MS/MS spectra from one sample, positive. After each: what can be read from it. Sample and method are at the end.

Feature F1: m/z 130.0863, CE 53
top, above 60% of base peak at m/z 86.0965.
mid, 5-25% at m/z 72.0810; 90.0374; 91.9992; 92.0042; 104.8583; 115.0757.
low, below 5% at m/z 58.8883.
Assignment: Composition C6H12NO2+; not identified further. Eluted at 167 s.
Annotated peaks: 86.0965 = C5H12N+ | 72.0810 = C4H10N+

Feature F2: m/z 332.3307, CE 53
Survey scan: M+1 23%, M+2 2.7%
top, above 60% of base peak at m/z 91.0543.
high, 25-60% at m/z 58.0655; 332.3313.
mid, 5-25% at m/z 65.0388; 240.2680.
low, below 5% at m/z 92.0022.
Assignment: Composition C23H42N+; not identified further. Eluted at 168 s.
Annotated peaks: 332.3313 = C23H42N+ (precursor) | 240.2680 = C16H34N+ | 91.0543 = C7H7+ | 65.0388 = C5H5+ | 58.0655 = C3H8N+

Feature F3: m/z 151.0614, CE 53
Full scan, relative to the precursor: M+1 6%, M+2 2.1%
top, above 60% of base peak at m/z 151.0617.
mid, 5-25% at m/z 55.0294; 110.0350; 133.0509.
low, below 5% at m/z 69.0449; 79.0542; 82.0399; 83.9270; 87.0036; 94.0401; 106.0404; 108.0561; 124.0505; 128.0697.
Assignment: Level 3: related to the [M+H]+ ion of Hypoxanthine, O=c1[nH]cnc2[nH]cnc12, with +CH2 (+14.0157 Da). That gives C6H6N4O ([M+H]+). The link is tentative. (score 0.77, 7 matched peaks). Eluted at 174 s.
Annotated peaks: 151.0617 = C6H7N4O+ (precursor) | 133.0509 = C6H5N4+ | 124.0505 = C5H6N3O+ | 110.0350 = C4H4N3O+ | 108.0561 = C5H6N3+ | 106.0404 = C5H4N3+ | 94.0401 = C4H4N3+ | 82.0399 = C3H4N3+ | 69.0449 = C3H5N2+ | 55.0294 = C2H3N2+

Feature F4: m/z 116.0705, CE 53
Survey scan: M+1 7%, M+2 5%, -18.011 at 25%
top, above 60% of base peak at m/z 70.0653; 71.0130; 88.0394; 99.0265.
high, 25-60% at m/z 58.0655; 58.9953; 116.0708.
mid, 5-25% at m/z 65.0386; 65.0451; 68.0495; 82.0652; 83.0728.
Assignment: C5H10NO2+; most likely C5H9NO2 as [M+H]+. No structure assigned. Eluted at 174 s.
Annotated peaks: 116.0708 = C5H10NO2+ (precursor) | 88.0394 = C3H6NO2+ | 71.0130 = C3H3O2+ | 70.0653 = C4H8N+ | 68.0495 = C4H6N+ | 58.0655 = C3H8N+

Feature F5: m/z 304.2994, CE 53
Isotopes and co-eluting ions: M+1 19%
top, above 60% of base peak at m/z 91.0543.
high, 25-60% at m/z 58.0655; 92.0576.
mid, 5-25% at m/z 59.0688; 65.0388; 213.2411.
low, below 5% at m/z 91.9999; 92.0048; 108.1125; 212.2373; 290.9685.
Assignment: [M]+ of C21H38N: Benzododecinium, CCCCCCCCCCCC[N+](C)(C)Cc1ccccc1, or an isomer much like it. Class: Benzene and substituted derivatives. Eluted at 174 s.
Structure candidates for C21H38N [M]+, most likely first: Benzododecinium, CCCCCCCCCCCC[N+](C)(C)Cc1ccccc1, p=0.99 | other, p=0.01
Annotated peaks: 91.0543 = C7H7+ | 65.0388 = C5H5+ | 58.0655 = C3H8N+

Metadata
Species: Mus musculus
Acquired on: Thermo Q Exactive Orbitrap
Preparation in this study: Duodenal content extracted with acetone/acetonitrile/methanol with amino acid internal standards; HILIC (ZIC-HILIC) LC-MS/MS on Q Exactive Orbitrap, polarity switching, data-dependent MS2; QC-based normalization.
Dose: 3 µg per mouse
Time: 4 h after injection
Treatment: intracerebroventricular leptin
Material: duodenum intestinal content
Sample: sample source: Intestinal content
Data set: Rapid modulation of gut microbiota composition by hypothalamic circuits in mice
